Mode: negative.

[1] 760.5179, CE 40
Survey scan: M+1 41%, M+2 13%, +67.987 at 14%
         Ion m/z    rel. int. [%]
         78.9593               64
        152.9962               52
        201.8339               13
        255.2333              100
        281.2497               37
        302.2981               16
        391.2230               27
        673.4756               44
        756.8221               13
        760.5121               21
Likely formula C40H76NO10P ([M-H]-, ion C40H75NO10P-). (p = 0.95). tR 15.8 min.
Peaks:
78.9593: O3P-
152.9962: C3H6O5P-
255.2333: C16H31O2-
281.2497: C18H33O2-
760.5121: precursor

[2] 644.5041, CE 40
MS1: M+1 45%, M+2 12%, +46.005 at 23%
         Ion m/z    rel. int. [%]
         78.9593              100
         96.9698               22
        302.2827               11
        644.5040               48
[M-H]- of CerP 36:1;O2, C36H72NO6P. (p = 0.93). tR 15.8 min.
Peaks:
78.9593: O3P-
96.9698: H2O4P-
644.5040: precursor

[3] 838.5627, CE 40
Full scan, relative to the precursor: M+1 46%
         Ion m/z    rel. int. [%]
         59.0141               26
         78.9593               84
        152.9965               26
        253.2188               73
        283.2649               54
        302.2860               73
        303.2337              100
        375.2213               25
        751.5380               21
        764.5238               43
PC 16:1_20:4, C44H78NO8P, [M+CH3COO]-; phosphatidylcholine by its class-specific fragments. tR 15.8 min.
Peaks:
59.0141: C2H3O2-
78.9593: O3P-
152.9965: C3H6O5P-
253.2188: C16H29O2-
283.2649: C18H35O2-
302.2860: C21H36N-
303.2337: C20H31O2-
375.2213: C25H29NO2-•
764.5238: C43H75NO8P- loss of C3H6O2

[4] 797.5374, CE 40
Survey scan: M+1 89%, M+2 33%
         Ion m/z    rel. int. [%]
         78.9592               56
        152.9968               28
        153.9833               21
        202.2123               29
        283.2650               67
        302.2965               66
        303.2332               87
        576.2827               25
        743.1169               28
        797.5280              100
Head-group and chain ions give phosphatidylglycerol (or its isomer BMP): PG 18:0_20:4, C44H79O10P, [M-H]-. tR 15.9 min.
Peaks:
78.9592: O3P-
152.9968: C3H6O5P-
283.2650: C18H35O2-
303.2332: C20H31O2-
797.5280: precursor

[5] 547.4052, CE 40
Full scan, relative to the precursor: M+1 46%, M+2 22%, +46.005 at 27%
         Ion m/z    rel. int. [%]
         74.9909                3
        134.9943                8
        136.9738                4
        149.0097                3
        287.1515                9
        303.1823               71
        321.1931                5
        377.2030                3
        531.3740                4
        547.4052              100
Precursor ion composition C30H59O6S-; no structure assigned. tR 16.1 min.
Peaks:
134.9943: C3H3O6-
149.0097: C4H5O6-
287.1515: C14H23O6-
303.1823: C15H27O6-
531.3740: C29H55O6S- loss of CH4
547.4052: precursor

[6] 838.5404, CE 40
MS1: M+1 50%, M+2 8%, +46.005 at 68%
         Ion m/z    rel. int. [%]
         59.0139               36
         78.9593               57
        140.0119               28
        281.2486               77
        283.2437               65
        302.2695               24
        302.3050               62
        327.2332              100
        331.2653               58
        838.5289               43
phosphatidylethanolamine; PE 22:4_22:6; C49H78NO8P; [M-H]-. tR 16.3 min.
Peaks:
59.0139: C2H3O2-
78.9593: O3P-
140.0119: C2H7NO4P-
281.2486: C18H33O2-
283.2437: C21H31-
327.2332: C22H31O2-
331.2653: C22H35O2-

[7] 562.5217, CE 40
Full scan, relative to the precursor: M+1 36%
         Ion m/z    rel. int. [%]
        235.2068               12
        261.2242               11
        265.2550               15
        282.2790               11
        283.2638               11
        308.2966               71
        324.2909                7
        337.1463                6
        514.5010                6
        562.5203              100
Likely formula C36H69NO3 ([M-H]-, ion C36H68NO3-). (p = 0.98). tR 16.3 min.
Peaks:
235.2068: C16H27O-
265.2550: C18H33O-
308.2966: C20H38NO-
324.2909: C20H38NO2-
514.5010: C35H64NO- loss of CH4O2
562.5203: precursor

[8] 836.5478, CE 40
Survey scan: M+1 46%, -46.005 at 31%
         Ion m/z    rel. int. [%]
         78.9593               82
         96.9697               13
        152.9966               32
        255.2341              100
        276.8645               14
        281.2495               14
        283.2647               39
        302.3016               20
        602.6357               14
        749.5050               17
Composition C46H79NO10P-; not identified further. Likely class: Glycerophospholipids. (p = 0.92). tR 16.5 min.
Peaks:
78.9593: O3P-
96.9697: H2O4P-
152.9966: C3H6O5P-
255.2341: C16H31O2-
281.2495: C18H33O2-
283.2647: C18H35O2-

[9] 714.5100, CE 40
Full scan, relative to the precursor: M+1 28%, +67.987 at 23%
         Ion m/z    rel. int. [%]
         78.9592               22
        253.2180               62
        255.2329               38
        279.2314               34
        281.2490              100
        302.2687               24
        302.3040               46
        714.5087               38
Likely formula C39H74NO8P ([M-H]-, ion C39H73NO8P-). Likely class: Glycerophospholipids. (p = 0.96). tR 16.5 min.
Peaks:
78.9592: O3P-
253.2180: C16H29O2-
255.2329: C16H31O2-
281.2490: C18H33O2-
714.5087: precursor

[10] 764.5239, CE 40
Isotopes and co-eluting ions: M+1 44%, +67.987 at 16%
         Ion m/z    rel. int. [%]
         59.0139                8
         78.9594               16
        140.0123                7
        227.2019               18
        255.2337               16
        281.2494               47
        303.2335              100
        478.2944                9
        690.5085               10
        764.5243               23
Level 3: PE 18:1_20:4 | C43H76NO8P | [M-H]-. tR 16.6 min.
Peaks:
59.0139: C2H3O2-
78.9594: O3P-
140.0123: C2H7NO4P-
227.2019: C14H27O2-
255.2337: C16H31O2-
281.2494: C18H33O2-
303.2335: C20H31O2-
478.2944: C23H45NO7P-
764.5243: precursor

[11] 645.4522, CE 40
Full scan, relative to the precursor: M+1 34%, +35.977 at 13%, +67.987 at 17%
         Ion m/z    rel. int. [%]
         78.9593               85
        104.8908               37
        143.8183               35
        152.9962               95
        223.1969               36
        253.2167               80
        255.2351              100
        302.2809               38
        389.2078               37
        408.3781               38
PA 16:0_16:1, C35H67O8P, [M-H]-; phosphatidic acid by its class-specific fragments. tR 16.7 min.
Peaks:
78.9593: O3P-
152.9962: C3H6O5P-

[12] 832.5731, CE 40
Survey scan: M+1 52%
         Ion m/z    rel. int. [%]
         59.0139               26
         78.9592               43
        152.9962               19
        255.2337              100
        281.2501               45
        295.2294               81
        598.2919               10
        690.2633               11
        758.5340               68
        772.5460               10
Level 3: C42H80NO9P | [M+CH3COO]- | PC 34:2;O or isomer. Class: phosphatidylcholine. tR 16.7 min.
Peaks:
152.9962: C3H6O5P-
255.2337: C16H31O2-
281.2501: C18H33O2-
295.2294: C18H31O3-
758.5340: C41H77NO9P- loss of C3H6O2

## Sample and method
Organism or sample type: Mus musculus
Mass spectrometer: Thermo Q Exactive HF hybrid Orbitrap
Sample metadata: genotype: wild type; material: anterior cingulate cortex; strain: FVB129 (wild-type control for FMR1); treatment: WT; chromatography: Reversed phase; Thermo Hypersil GOLD aQ (100 x 2.1mm,1.9um)
Study: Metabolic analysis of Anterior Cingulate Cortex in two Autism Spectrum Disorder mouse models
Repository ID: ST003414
